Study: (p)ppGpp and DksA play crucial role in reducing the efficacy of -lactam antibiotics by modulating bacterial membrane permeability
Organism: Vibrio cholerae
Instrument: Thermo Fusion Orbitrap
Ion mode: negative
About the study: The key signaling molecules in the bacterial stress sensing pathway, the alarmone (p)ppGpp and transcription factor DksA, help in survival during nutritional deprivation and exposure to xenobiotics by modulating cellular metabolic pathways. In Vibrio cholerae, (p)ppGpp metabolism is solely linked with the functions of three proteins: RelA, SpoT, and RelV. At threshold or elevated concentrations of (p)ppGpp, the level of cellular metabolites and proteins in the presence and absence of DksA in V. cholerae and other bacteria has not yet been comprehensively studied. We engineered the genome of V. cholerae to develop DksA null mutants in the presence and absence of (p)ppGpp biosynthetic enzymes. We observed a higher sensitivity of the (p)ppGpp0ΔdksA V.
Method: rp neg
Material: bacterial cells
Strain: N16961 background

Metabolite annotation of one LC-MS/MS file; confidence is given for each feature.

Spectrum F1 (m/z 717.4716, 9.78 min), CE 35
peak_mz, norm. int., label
253.217, 100, C16H29O2-
254.221, 26, 
717.472, 19, precursor
255.223, 7, 
283.264, 7, C18H35O2-
281.249, 7, C18H33O2-
282.252, 7, 
152.996, 4, 
284.269, 4, 
Result: Level 3: PG 16:1_16:1 | C38H71O10P | [M-H]-.

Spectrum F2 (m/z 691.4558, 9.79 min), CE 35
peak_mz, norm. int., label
253.217, 100, C16H29O2-
227.201, 51, C14H27O2-
691.453, 44, precursor
254.221, 23, 
152.996, 9, C3H6O5P-
225.185, 7, C14H25O2-
256.237, 7, 
255.233, 7, C16H31O2-
78.959, 6, O3P-
61.988, 6, 
255.222, 5, 
257.239, 3, 
Result: Lipid: PG 14:0_16:1 (C36H69O10P, [M-H]-).

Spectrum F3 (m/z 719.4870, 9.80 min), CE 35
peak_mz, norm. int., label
253.217, 100, C16H29O2-
719.487, 46, precursor
255.233, 38, C16H31O2-
152.996, 9, C3H6O5P-
78.959, 3, 
254.220, 3, 
Result: Lipid: PG 16:0_16:1 (C38H73O10P, [M-H]-).

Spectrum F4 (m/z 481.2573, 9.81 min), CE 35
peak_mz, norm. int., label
253.217, 100, C16H29O2-
481.257, 27, precursor
152.996, 10, C3H6O5P-
254.221, 6, 
Result: lysophosphatidylglycerol; LPG 16:1; C22H43O9P; [M-H]-.

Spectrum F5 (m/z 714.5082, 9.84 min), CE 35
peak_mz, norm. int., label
253.217, 100, C16H29O2-
281.249, 40, C18H33O2-
714.508, 24, precursor
140.012, 3, 
478.294, 3, 
Result: Level 3: PE 16:1_18:1 | C39H74NO8P | [M-H]-.

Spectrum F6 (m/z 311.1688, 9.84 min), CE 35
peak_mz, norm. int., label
311.169, 100, precursor
183.012, 47, C8H7O3S-
184.020, 7, C8H8O3S-•
174.956, 2, 
197.027, 2, 
Result: C17H27O3S-; most likely C17H28O3S as [M-H]-. No structure assigned. Class: Benzene and substituted derivatives. Confidence 0.99.
Ranked candidates for C17H28O3S [M-H]-: 4-undecan-3-ylbenzenesulfonic acid, CCCCCCCCC(CC)c1ccc(S(=O)(=O)O)cc1, p=13% | 4-undecan-6-ylbenzenesulfonic acid, CCCCCC(CCCCC)c1ccc(S(=O)(=O)O)cc1, p=11% | C11-LAS, CCCCCCC(CCCC)c1ccc(S(=O)(=O)O)cc1, p=7% | 4-undecan-2-ylbenzenesulfonic acid, CCCCCCCCCC(C)c1ccc(S(=O)(=O)O)cc1, p=7% | none of these, p=62%

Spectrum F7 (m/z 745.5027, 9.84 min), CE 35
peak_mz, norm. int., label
253.217, 100, C16H29O2-
745.503, 45, precursor
281.249, 43, C18H33O2-
152.996, 9, C3H6O5P-
78.959, 4, O3P-
171.006, 3, 
Result: PG 16:1_18:1, C40H75O10P, [M-H]-; phosphatidylglycerol (or its isomer BMP) by its class-specific fragments.

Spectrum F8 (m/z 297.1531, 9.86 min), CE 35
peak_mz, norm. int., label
297.153, 100, precursor
183.012, 51, C8H7O3S-
184.020, 7, C8H8O3S-•
Result: C16H25O3S-; most likely C16H26O3S as [M-H]-. No structure assigned. Class: Benzene and substituted derivatives. Confidence 1.00.
Ranked candidates for C16H26O3S [M-H]-: 4-decan-3-ylbenzenesulfonic acid, CCCCCCCC(CC)c1ccc(S(=O)(=O)O)cc1, p=19% | 4-decan-2-ylbenzenesulfonic acid, CCCCCCCCC(C)c1ccc(S(=O)(=O)O)cc1, p=7% | 4-decylbenzenesulfonic acid, CCCCCCCCCCc1ccc(S(=O)(=O)O)cc1, p=5% | 4-decan-5-ylbenzenesulfonic acid, CCCCCC(CCCC)c1ccc(S(=O)(=O)O)cc1, p=4% | C10-LAS, CCCCCCC(CCC)c1ccc(S(=O)(=O)O)cc1, p=4% | none of these, p=61%

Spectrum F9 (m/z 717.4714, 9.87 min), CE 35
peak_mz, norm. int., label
253.217, 100, C16H29O2-
254.221, 28, 
717.472, 17, precursor
255.223, 9, 
283.266, 8, 
282.252, 8, 
281.249, 7, C18H33O2-
152.996, 4, C3H6O5P-
284.269, 4, 
78.959, 3, 
Result: [M-H]- of PG 16:1_16:1, C38H71O10P (rule-based lipid annotation).

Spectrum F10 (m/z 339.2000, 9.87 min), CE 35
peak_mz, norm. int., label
339.200, 100, precursor
183.012, 34, C8H7O3S-
184.020, 4, C8H8O3S-•
97.879, 1, 
64.038, 1, 
81.922, 1, 
Result: Ion formula probably C19H31O3S-. Confidence 0.53.
Ranked candidates for C19H32O3S [M-H]-: 4-tridecan-3-ylbenzenesulfonic acid, CCCCCCCCCCC(CC)c1ccc(S(=O)(=O)O)cc1, p=12% | none of these, p=88%

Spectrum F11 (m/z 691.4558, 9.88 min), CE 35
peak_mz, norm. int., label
253.217, 100, C16H29O2-
691.454, 50, precursor
227.202, 48, C14H27O2-
254.221, 19, 
152.996, 11, C3H6O5P-
225.186, 10, C14H25O2-
255.233, 10, C16H31O2-
78.959, 7, O3P-
256.238, 6, 
61.988, 6, 
255.222, 6, 
257.239, 4, 
Result: PG 14:0_16:1, C36H69O10P, [M-H]-; phosphatidylglycerol (or its isomer BMP) by its class-specific fragments.

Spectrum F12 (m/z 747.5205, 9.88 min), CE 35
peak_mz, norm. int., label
281.249, 100, C18H33O2-
253.217, 90, C16H29O2-
747.515, 90, precursor
254.221, 40, 
255.234, 35, 
152.996, 17, C3H6O5P-
282.252, 16, 
283.266, 16, 
78.959, 7, O3P-
61.988, 6, 
171.006, 4, C3H8O6P-
Result: [M-H]- of PG 16:0_18:1, C40H77O10P (rule-based lipid annotation). Double-bond positions are not determined.

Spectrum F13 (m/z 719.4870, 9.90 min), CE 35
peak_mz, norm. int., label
253.217, 100, C16H29O2-
719.487, 48, precursor
255.233, 37, C16H31O2-
152.996, 9, C3H6O5P-
78.959, 4, 
Result: Lipid: PG 16:0_16:1 (C38H73O10P, [M-H]-).

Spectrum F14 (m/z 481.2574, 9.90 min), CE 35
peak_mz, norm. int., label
253.217, 100, C16H29O2-
481.257, 29, precursor
152.996, 10, C3H6O5P-
254.221, 6, 
Result: lysophosphatidylglycerol; LPG 16:1; C22H43O9P; [M-H]-.

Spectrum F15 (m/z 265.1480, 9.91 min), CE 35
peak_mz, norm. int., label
96.960, 100, HO4S-
265.148, 75, precursor
61.988, 28, 
68.995, 9, 
175.113, 8, C12H15O-
204.102, 7, 
112.985, 7, 
129.976, 6, 
194.082, 6, 
136.033, 5, 
59.013, 5, C2H3O2-
135.867, 4, 
50.898, 4, 
72.062, 4, 
Result: Ion formula C12H25O4S-; adduct and structure open. Class: Organic sulfuric acids and derivatives. Confidence 1.00.

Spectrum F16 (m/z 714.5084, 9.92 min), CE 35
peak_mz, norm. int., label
253.217, 100, C16H29O2-
281.249, 40, C18H33O2-
714.508, 23, precursor
140.012, 3, 
Result: Fragments are those of a phosphatidylethanolamine. Mass fits PE 16:1_18:1, C39H74NO8P, as [M-H]-.

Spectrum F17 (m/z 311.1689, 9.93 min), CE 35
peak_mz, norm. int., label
311.168, 100, precursor
183.012, 44, C8H7O3S-
184.020, 5, C8H8O3S-•
174.956, 2, 
Result: C17H27O3S-; most likely C17H28O3S as [M-H]-. No structure assigned. Class: Benzene and substituted derivatives. Confidence 0.99.
Ranked candidates for C17H28O3S [M-H]-: 4-undecan-3-ylbenzenesulfonic acid, CCCCCCCCC(CC)c1ccc(S(=O)(=O)O)cc1, p=13% | 4-undecan-6-ylbenzenesulfonic acid, CCCCCC(CCCCC)c1ccc(S(=O)(=O)O)cc1, p=11% | C11-LAS, CCCCCCC(CCCC)c1ccc(S(=O)(=O)O)cc1, p=7% | 4-undecan-2-ylbenzenesulfonic acid, CCCCCCCCCC(C)c1ccc(S(=O)(=O)O)cc1, p=7% | none of these, p=62%

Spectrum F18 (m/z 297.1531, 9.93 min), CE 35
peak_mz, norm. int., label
297.153, 100, precursor
183.012, 47, C8H7O3S-
184.020, 7, C8H8O3S-•
Result: C16H25O3S-; most likely C16H26O3S as [M-H]-. No structure assigned. Class: Benzene and substituted derivatives. Confidence 1.00.
Ranked candidates for C16H26O3S [M-H]-: 4-decan-3-ylbenzenesulfonic acid, CCCCCCCC(CC)c1ccc(S(=O)(=O)O)cc1, p=19% | 4-decan-2-ylbenzenesulfonic acid, CCCCCCCCC(C)c1ccc(S(=O)(=O)O)cc1, p=7% | 4-decylbenzenesulfonic acid, CCCCCCCCCCc1ccc(S(=O)(=O)O)cc1, p=5% | 4-decan-5-ylbenzenesulfonic acid, CCCCCC(CCCC)c1ccc(S(=O)(=O)O)cc1, p=4% | C10-LAS, CCCCCCC(CCC)c1ccc(S(=O)(=O)O)cc1, p=4% | none of these, p=61%

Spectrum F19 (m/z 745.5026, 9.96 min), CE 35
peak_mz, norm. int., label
253.217, 100, C16H29O2-
745.502, 53, precursor
281.249, 42, C18H33O2-
152.996, 10, C3H6O5P-
78.959, 4, 
Result: PG 16:1_18:1, C40H75O10P, [M-H]-; phosphatidylglycerol (or its isomer BMP) by its class-specific fragments.

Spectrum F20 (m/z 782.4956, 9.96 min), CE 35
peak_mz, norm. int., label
253.217, 100, C16H29O2-
714.508, 44, C39H73NO8P-
281.249, 38, C18H33O2-
Result: [M-H+HCOONa]- of PE 34:2, C39H74NO8P. This ion alone may not settle the call. Confidence 0.90.

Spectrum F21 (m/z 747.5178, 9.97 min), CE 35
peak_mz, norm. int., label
281.249, 100, C18H33O2-
747.515, 93, precursor
253.217, 93, C16H29O2-
254.221, 45, 
255.234, 41, 
152.995, 18, C3H6O5P-
282.252, 18, 
283.266, 16, 
78.959, 8, O3P-
171.006, 5, C3H8O6P-
61.988, 4, 
Result: [M-H]- of PG 16:0_18:1, C40H77O10P (rule-based lipid annotation).

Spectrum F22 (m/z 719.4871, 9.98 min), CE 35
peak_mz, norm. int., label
253.217, 100, C16H29O2-
719.487, 54, precursor
255.233, 38, C16H31O2-
152.996, 9, C3H6O5P-
78.959, 3, 
Result: Lipid: PG 16:0_16:1 (C38H73O10P, [M-H]-).

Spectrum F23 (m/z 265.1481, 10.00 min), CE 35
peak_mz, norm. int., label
96.960, 100, HO4S-
265.147, 72, precursor
78.959, 16, 
61.988, 16, 
68.995, 10, 
112.985, 7, 
129.975, 4, 
116.837, 4, 
124.841, 4, 
Result: Ion formula C12H25O4S-; adduct and structure open. Class: Organic sulfuric acids and derivatives. Confidence 1.00.

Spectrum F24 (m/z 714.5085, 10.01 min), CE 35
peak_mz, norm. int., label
253.217, 100, C16H29O2-
281.249, 39, C18H33O2-
714.508, 23, precursor
478.294, 3, 
140.012, 3, 
Result: PE 16:1_18:1, C39H74NO8P, [M-H]-; phosphatidylethanolamine by its class-specific fragments. Chain lengths come from the fragments; sn-positions and double-bond positions are open. May be an in-source fragment of F20.

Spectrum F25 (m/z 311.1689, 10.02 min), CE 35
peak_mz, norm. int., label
311.169, 100, precursor
183.012, 45, C8H7O3S-
184.020, 6, C8H8O3S-•
197.028, 1, 
170.004, 1, 
Result: C17H27O3S-; most likely C17H28O3S as [M-H]-. No structure assigned. Class: Benzene and substituted derivatives. Confidence 0.99.
Ranked candidates for C17H28O3S [M-H]-: 4-undecan-3-ylbenzenesulfonic acid, CCCCCCCCC(CC)c1ccc(S(=O)(=O)O)cc1, p=13% | 4-undecan-6-ylbenzenesulfonic acid, CCCCCC(CCCCC)c1ccc(S(=O)(=O)O)cc1, p=11% | C11-LAS, CCCCCCC(CCCC)c1ccc(S(=O)(=O)O)cc1, p=7% | 4-undecan-2-ylbenzenesulfonic acid, CCCCCCCCCC(C)c1ccc(S(=O)(=O)O)cc1, p=7% | none of these, p=62%

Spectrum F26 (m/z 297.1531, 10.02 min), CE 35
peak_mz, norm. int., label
297.153, 100, precursor
183.012, 49, C8H7O3S-
184.020, 8, C8H8O3S-•
197.027, 2, 
Result: C16H25O3S-; most likely C16H26O3S as [M-H]-. No structure assigned. Class: Benzene and substituted derivatives. Confidence 1.00.
Ranked candidates for C16H26O3S [M-H]-: 4-decan-3-ylbenzenesulfonic acid, CCCCCCCC(CC)c1ccc(S(=O)(=O)O)cc1, p=19% | 4-decan-2-ylbenzenesulfonic acid, CCCCCCCCC(C)c1ccc(S(=O)(=O)O)cc1, p=7% | 4-decylbenzenesulfonic acid, CCCCCCCCCCc1ccc(S(=O)(=O)O)cc1, p=5% | 4-decan-5-ylbenzenesulfonic acid, CCCCCC(CCCC)c1ccc(S(=O)(=O)O)cc1, p=4% | C10-LAS, CCCCCCC(CCC)c1ccc(S(=O)(=O)O)cc1, p=4% | none of these, p=61%

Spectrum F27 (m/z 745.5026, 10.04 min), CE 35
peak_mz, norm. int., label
253.217, 100, C16H29O2-
745.502, 51, precursor
281.248, 44, C18H33O2-
152.996, 9, C3H6O5P-
78.959, 3, 
Result: Fragments are those of a phosphatidylglycerol (or its isomer BMP). Mass fits PG 16:1_18:1, C40H75O10P, as [M-H]-.

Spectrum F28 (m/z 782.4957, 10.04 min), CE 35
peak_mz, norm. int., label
253.217, 100, C16H29O2-
714.508, 42, C39H73NO8P-
281.249, 38, C18H33O2-
140.012, 4, 
Result: [M-H+HCOONa]- of PE 34:2, C39H74NO8P. This ion alone may not settle the call. Confidence 0.90.

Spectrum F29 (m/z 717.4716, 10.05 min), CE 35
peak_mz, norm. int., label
253.217, 100, C16H29O2-
254.221, 33, 
717.469, 14, precursor
255.223, 9, 
282.252, 8, 
283.267, 8, 
281.248, 8, C18H33O2-
284.269, 5, 
152.995, 4, C3H6O5P-
78.959, 4, 
Result: [M-H]- of PG 16:1_16:1, C38H71O10P (rule-based lipid annotation).

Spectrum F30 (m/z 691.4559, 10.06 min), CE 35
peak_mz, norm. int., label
253.217, 100, C16H29O2-
691.454, 53, precursor
227.201, 51, C14H27O2-
225.186, 16, C14H25O2-
254.220, 16, 
152.996, 12, C3H6O5P-
255.235, 9, 
78.959, 6, O3P-
255.221, 4, 
61.988, 3, 
Result: Level 3: PG 14:0_16:1 | C36H69O10P | [M-H]-.
